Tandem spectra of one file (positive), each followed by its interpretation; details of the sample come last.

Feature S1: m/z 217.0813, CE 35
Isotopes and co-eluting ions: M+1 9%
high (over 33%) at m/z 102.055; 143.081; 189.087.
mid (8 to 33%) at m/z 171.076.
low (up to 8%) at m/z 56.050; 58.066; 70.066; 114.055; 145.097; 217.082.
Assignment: C8H13N2O5+; most likely C8H12N2O5 as [M+H]+. No structure assigned. Class: Carboxylic acids and derivatives. Retention time: 7.7 min.
Annotated peaks: 58.066: C3H8N+; 102.055: C4H8NO2+; 143.081: C6H11N2O2+; 145.097: C6H13N2O2+; 171.076: C7H11N2O3+; 189.087: C7H13N2O4+; 217.082: precursor
Structure candidates, most likely first: 2-[4-(carboxymethyl)-3-oxopiperazin-1-yl]acetic acid, O=C(O)CN1CCN(CC(=O)O)C(=O)C1 as [M+H]+ 0.22; Ethylenediaminetriacetic acid, O=C(O)CNCCN(CC(=O)O)CC(=O)O as [M+H-H2O]+ 0.11; none of these 0.67

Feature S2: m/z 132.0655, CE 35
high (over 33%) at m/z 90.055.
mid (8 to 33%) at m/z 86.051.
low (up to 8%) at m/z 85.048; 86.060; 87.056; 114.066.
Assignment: C5H10NO3+; most likely C5H9NO3 as [M+H]+. No structure assigned. Class: Carboxylic acids and derivatives. Retention time: 7.7 min.
Annotated peaks: 90.055: C3H8NO2+
Structure candidates for C5H9NO3 [M+H]+, most likely first: N-acetylalanine, CC(=O)NC(C)C(=O)O 0.39; none of these 0.61

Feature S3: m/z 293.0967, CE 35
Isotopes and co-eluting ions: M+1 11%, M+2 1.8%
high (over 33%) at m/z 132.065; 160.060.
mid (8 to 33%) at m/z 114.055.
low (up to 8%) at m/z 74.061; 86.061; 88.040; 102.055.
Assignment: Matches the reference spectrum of EDTA. Formula C10H16N2O8, ion [M+H]+, structure O=C(O)CN(CCN(CC(=O)O)CC(=O)O)CC(=O)O. Regioisomers cannot be ruled out by MS2. Retention time: 7.8 min.
Annotated peaks: 74.061: C3H8NO+; 86.061: C4H8NO+; 88.040: C3H6NO2+; 102.055: C4H8NO2+; 114.055: C5H8NO2+; 132.065: C5H10NO3+; 160.060: C6H10NO4+

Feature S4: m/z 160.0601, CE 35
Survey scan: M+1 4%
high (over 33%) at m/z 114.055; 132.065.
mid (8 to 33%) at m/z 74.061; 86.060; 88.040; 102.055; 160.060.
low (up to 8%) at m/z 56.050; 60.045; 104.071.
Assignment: Ion formula C6H10NO4+; adduct and structure open. Class: Carboxylic acids and derivatives. Retention time: 7.9 min.
Annotated peaks: 60.045: C2H6NO+; 74.061: C3H8NO+; 86.060: C4H8NO+; 88.040: C3H6NO2+; 102.055: C4H8NO2+; 114.055: C5H8NO2+; 132.065: C5H10NO3+; 160.060: precursor

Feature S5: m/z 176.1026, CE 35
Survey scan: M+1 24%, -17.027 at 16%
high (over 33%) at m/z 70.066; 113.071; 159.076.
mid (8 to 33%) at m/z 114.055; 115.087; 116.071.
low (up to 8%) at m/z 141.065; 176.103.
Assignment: C6H13N3O3, seen as [M+H]+. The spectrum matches Citrulline, NC(=O)NCCCC(N)C(=O)O (MSI level 2). Retention time: 8.0 min.
Annotated peaks: 70.066: C4H8N+; 113.071: C5H9N2O+; 114.055: C5H8NO2+; 115.087: C5H11N2O+; 116.071: C5H10NO2+; 141.065: C6H9N2O2+; 159.076: C6H11N2O3+; 176.103: precursor

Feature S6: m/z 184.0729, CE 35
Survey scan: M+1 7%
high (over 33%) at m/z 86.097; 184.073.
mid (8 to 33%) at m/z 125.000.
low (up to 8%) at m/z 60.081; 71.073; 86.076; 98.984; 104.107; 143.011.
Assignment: Ion formula C5H15NO4P+; adduct and structure open. Retention time: 8.0 min.
Annotated peaks: 60.081: C3H10N+; 86.097: C5H12N+; 98.984: H4O4P+; 104.107: C5H14NO+; 125.000: C2H6O4P+; 184.073: precursor

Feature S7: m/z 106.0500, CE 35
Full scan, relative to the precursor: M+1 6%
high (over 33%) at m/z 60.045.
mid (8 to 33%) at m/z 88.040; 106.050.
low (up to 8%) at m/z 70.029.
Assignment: Best structure, with high confidence: SERINE, NC(CO)C(=O)O (C3H7NO3, [M+H]+). Class: Carboxylic acids and derivatives. Retention time: 8.1 min.
Annotated peaks: 60.045: C2H6NO+; 88.040: C3H6NO2+; 106.050: precursor
Structure candidates for C3H7NO3 [M+H]+, most likely first: SERINE, NC(CO)C(=O)O 0.92; none of these 0.08

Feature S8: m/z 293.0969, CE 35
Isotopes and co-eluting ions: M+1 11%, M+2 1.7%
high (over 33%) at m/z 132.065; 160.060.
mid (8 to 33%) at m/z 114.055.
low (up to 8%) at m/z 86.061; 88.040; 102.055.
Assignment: [M+H]+, C10H16N2O8, O=C(O)CN(CCN(CC(=O)O)CC(=O)O)CC(=O)O, EDTA [level 2]. Belongs to Organic acids and derivatives > Carboxylic acids and derivatives. Retention time: 8.2 min.
Annotated peaks: 86.061: C4H8NO+; 88.040: C3H6NO2+; 102.055: C4H8NO2+; 114.055: C5H8NO2+; 132.065: C5H10NO3+; 160.060: C6H10NO4+

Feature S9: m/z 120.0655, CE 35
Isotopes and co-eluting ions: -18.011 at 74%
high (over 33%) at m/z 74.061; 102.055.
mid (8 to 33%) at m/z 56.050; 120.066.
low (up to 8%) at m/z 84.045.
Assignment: C4H10NO3+; most likely C4H9NO3 as [M+H]+. No structure assigned. Class: Carboxylic acids and derivatives. Retention time: 8.2 min.
Annotated peaks: 56.050: C3H6N+; 74.061: C3H8NO+; 84.045: C4H6NO+; 102.055: C4H8NO2+; 120.066: precursor
Structure candidates for C4H9NO3 [M+H]+, most likely first: threonine, CC(O)C(N)C(=O)O 0.16; none of these 0.84

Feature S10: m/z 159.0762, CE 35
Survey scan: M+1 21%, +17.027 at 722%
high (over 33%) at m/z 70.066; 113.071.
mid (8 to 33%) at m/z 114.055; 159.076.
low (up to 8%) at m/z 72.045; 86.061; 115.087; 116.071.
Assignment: No annotation. Retention time: 8.3 min.

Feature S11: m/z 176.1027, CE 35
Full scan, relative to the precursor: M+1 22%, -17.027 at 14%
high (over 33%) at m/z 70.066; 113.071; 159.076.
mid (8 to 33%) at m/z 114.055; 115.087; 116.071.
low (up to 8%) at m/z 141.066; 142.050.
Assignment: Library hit: Citrulline; C6H13N3O3; [M+H]+; NC(=O)NCCCC(N)C(=O)O. Regioisomers cannot be ruled out by MS2. Compound class: Organic acids and derivatives / Carboxylic acids and derivatives. Retention time: 8.3 min.
Annotated peaks: 70.066: C4H8N+; 113.071: C5H9N2O+; 114.055: C5H8NO2+; 115.087: C5H11N2O+; 116.071: C5H10NO2+; 141.066: C6H9N2O2+; 159.076: C6H11N2O3+

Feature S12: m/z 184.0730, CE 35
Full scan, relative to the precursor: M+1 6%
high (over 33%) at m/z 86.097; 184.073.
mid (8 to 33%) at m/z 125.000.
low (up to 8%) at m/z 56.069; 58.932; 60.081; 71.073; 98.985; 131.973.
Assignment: Ion formula C5H15NO4P+; adduct and structure open. Retention time: 8.3 min.
Annotated peaks: 60.081: C3H10N+; 86.097: C5H12N+; 125.000: C2H6O4P+; 184.073: precursor

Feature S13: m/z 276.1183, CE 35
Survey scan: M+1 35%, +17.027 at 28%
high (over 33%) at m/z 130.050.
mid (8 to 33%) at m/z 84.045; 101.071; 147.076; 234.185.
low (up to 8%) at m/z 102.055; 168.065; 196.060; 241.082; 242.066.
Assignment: C10H17N3O6, seen as [M+H]+. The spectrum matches gamma-Glutamylglutamine, NC(=O)CCC(NC(=O)CCC(N)C(=O)O)C(=O)O (MSI level 2). The spectrum does not separate it from Glu-Gln (NC(=O)CCC(NC(=O)C(N)CCC(=O)O)C(=O)O). Retention time: 8.4 min.
Annotated peaks: 84.045: C4H6NO+; 101.071: C4H9N2O+; 102.055: C4H8NO2+; 130.050: C5H8NO3+; 147.076: C5H11N2O3+; 168.065: C8H10NO3+; 196.060: C9H10NO4+; 241.082: C10H13N2O5+

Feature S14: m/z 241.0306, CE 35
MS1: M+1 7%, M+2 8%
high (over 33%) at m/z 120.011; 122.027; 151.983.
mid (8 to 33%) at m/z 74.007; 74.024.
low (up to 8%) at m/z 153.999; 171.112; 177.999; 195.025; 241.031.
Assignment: Level 2: Cystine | C6H12N2O4S2 | [M+H]+ | NC(CSSCC(N)C(=O)O)C(=O)O. Retention time: 8.5 min.
Annotated peaks: 74.007: C2H4NS+; 74.024: C2H4NO2+; 120.011: C3H6NO2S+; 122.027: C3H8NO2S+; 151.983: C3H6NO2S2+; 153.999: C3H8NO2S2+; 177.999: C5H8NO2S2+; 195.025: C5H11N2O2S2+; 241.031: precursor

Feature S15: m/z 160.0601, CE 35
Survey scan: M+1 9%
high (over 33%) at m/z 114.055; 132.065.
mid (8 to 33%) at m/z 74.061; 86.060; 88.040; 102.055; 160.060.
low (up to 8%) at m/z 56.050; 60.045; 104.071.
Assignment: Ion formula C6H10NO4+; adduct and structure open. Class: Carboxylic acids and derivatives. Retention time: 8.7 min.
Annotated peaks: 60.045: C2H6NO+; 74.061: C3H8NO+; 86.060: C4H8NO+; 88.040: C3H6NO2+; 102.055: C4H8NO2+; 104.071: C4H10NO2+; 114.055: C5H8NO2+; 132.065: C5H10NO3+; 160.060: precursor

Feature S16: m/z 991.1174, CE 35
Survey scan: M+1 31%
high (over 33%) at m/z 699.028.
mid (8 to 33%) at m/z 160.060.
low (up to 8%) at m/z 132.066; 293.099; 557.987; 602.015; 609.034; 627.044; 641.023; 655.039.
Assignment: Unknown. Retention time: 8.8 min.

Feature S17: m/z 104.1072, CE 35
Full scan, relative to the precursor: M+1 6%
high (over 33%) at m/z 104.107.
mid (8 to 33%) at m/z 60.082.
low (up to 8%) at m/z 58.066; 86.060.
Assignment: Best structure, with high confidence: Choline, C[N+](C)(C)CCO (C5H14NO, [M]+). Retention time: 9.3 min.
Annotated peaks: 58.066: C3H8N+ dimethyliminium; 60.082: C3H10N+ protonated trimethylamine; 104.107: precursor
Structure candidates for C5H14NO [M]+, most likely first: Choline, C[N+](C)(C)CCO 0.92; none of these 0.08

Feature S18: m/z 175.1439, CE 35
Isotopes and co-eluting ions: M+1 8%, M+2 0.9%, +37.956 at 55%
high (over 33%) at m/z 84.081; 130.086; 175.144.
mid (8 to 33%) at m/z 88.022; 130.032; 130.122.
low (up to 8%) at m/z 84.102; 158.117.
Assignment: C8H19N2O2+; most likely C8H18N2O2 as [M+H]+. No structure assigned. Class: Carboxylic acids and derivatives. Retention time: 9.6 min.
Annotated peaks: 84.081: C5H10N+; 130.086: C6H12NO2+; 130.122: C7H16NO+; 158.117: C8H16NO2+; 175.144: precursor
Structure candidates for C8H18N2O2 [M+H]+, most likely first: N6,N6-Dimethyllysine, CN(C)CCCCC(N)C(=O)O 0.38; 2-amino-6-(ethylamino)hexanoic acid, CCNCCCCC(N)C(=O)O 0.05; none of these 0.57

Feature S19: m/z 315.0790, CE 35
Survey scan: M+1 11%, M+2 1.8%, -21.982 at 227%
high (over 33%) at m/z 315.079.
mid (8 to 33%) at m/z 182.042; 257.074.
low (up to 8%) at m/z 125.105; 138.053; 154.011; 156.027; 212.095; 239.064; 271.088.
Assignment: Neutral formula C10H16N2O8 ([M+Na]+); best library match EDTA, SMILES O=C(O)CN(CCN(CC(=O)O)CC(=O)O)CC(=O)O. No standard was run, so an isomer is possible. Retention time: 9.7 min.
Annotated peaks: 138.053: C5H9NNaO2+; 154.011: C4H5NNaO4+; 156.027: C4H7NNaO4+; 182.042: C6H9NNaO4+; 239.064: C8H12N2NaO5+; 257.074: C8H14N2NaO6+; 315.079: precursor

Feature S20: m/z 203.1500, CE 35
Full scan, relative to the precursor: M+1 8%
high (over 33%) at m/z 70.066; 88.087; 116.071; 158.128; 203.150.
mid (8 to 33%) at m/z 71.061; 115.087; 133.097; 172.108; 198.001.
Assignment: Neutral formula C8H18N4O2 ([M+H]+); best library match Symmetric dimethylarginine, SMILES CN=C(NC)NCCCC(N)C(=O)O. The spectrum does not separate it from N,N-dimethylarginine (CN(C)C(N)=NCCCC(N)C(=O)O). Class: Organic acids and derivatives > Carboxylic acids and derivatives. Retention time: 9.8 min.
Annotated peaks: 70.066: C4H8N+; 71.061: C3H7N2+; 88.087: C3H10N3+; 115.087: C5H11N2O+; 116.071: C5H10NO2+; 133.097: C5H13N2O2+; 158.128: C7H16N3O+; 172.108: C7H14N3O2+; 203.150: precursor

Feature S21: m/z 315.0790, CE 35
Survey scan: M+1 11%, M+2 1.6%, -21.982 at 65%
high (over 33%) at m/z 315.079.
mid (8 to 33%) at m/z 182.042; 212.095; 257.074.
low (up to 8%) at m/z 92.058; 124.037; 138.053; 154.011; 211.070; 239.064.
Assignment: Level 2: EDTA | C10H16N2O8 | [M+Na]+ | O=C(O)CN(CCN(CC(=O)O)CC(=O)O)CC(=O)O. Belongs to Carboxylic acids and derivatives. Retention time: 10.1 min.
Annotated peaks: 138.053: C5H9NNaO2+; 154.011: C4H5NNaO4+; 182.042: C6H9NNaO4+; 239.064: C8H12N2NaO5+; 257.074: C8H14N2NaO6+; 315.079: precursor

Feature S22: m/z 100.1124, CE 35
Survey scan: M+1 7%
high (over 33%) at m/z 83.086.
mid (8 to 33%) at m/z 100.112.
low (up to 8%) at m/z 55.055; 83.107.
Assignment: Ion formula C6H14N+; adduct and structure open. Retention time: 10.1 min.
Annotated peaks: 83.086: C6H11+; 100.112: precursor

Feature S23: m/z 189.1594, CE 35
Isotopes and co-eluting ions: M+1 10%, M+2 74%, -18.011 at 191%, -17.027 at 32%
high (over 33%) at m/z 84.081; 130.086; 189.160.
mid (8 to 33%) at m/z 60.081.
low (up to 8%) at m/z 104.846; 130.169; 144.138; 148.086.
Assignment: Ion formula C9H21N2O2+; adduct and structure open. Class: Carboxylic acids and derivatives. Retention time: 10.5 min.
Annotated peaks: 60.081: C3H10N+; 84.081: C5H10N+; 130.086: C6H12NO2+; 189.160: precursor

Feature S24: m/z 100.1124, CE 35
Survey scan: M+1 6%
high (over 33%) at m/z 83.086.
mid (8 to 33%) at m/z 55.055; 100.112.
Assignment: Ion formula C6H14N+; adduct and structure open. Retention time: 10.5 min.
Annotated peaks: 55.055: C4H7+; 83.086: C6H11+; 100.112: precursor

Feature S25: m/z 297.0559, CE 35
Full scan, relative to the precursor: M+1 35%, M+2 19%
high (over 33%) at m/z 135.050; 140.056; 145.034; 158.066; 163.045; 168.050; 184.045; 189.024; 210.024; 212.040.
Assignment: No confident match or formula. Retention time: 10.7 min.

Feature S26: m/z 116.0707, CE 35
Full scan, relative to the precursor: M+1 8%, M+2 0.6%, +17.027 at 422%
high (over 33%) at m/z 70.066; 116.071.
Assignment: Best structure, with high confidence: Proline, O=C(O)C1CCCN1 (C5H9NO2, [M+H]+). Class: Carboxylic acids and derivatives. Retention time: 11.0 min.
Annotated peaks: 70.066: C4H8N+ pyrrolinium (proline/pyrrolidine immonium); 116.071: precursor
Structure candidates for C5H9NO2 [M+H]+, most likely first: Proline, O=C(O)C1CCCN1 0.92; none of these 0.08

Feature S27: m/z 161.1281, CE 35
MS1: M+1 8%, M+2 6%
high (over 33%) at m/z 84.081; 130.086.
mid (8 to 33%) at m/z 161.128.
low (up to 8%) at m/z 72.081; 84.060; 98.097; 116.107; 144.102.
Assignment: Level 2: N-Methyllysine | C7H16N2O2 | [M+H]+ | CNCCCCC(N)C(=O)O Regioisomers cannot be ruled out by MS2. Retention time: 11.2 min.
Annotated peaks: 84.081: C5H10N+; 98.097: C6H12N+; 116.107: C6H14NO+; 130.086: C6H12NO2+; 144.102: C7H14NO2+; 161.128: precursor

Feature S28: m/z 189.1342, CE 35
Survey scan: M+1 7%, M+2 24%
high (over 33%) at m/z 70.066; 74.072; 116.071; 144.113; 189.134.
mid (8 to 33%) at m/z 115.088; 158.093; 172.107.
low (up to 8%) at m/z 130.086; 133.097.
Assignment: Targinine, C7H16N4O2, [M+H]+, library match (level 2). SMILES C(=N)(NC)NCCCC(N)C(=O)O. Retention time: 11.2 min.
Annotated peaks: 70.066: C4H8N+; 115.088: C5H11N2O+; 116.071: C5H10NO2+; 133.097: C5H13N2O2+; 144.113: C6H14N3O+; 158.093: C6H12N3O2+; 172.107: C7H14N3O2+; 189.134: precursor

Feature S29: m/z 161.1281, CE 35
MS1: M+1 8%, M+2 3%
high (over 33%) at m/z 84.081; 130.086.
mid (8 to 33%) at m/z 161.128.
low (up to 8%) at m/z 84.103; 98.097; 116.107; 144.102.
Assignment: Putatively N-Methyllysine (C7H16N2O2, [M+H]+): CNCCCCC(N)C(=O)O. (Carboxylic acids and derivatives). Retention time: 11.6 min.
Annotated peaks: 84.081: C5H10N+; 98.097: C6H12N+; 116.107: C6H14NO+; 130.086: C6H12NO2+; 144.102: C7H14NO2+; 161.128: precursor

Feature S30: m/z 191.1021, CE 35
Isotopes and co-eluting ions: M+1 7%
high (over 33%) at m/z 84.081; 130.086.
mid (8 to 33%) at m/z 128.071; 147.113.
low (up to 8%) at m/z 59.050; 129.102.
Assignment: Ion formula C7H15N2O4+; adduct and structure open. Class: Carboxylic acids and derivatives. Retention time: 12.0 min.
Annotated peaks: 59.050: C3H7O+; 84.081: C5H10N+; 128.071: C6H10NO2+; 130.086: C6H12NO2+; 147.113: C6H15N2O2+
Structure candidates for C7H14N2O4 [M+H]+, most likely first: 6-amino-2-(carboxyamino)hexanoic acid, NCCCCC(NC(=O)O)C(=O)O 0.24; Lysine Nz-Carboxylic Acid, NC(CCCCNC(=O)O)C(=O)O 0.13; none of these 0.63

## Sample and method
Source: Mus musculus
MS platform: Thermo Q Exactive Orbitrap
Time: embryonic day 15
Material: maternal serum
Treatment: 13C-glucose infusion of dam for 3 hours
Health: normal pregnancy (euglycemic)
Genotype: wild type dam
Run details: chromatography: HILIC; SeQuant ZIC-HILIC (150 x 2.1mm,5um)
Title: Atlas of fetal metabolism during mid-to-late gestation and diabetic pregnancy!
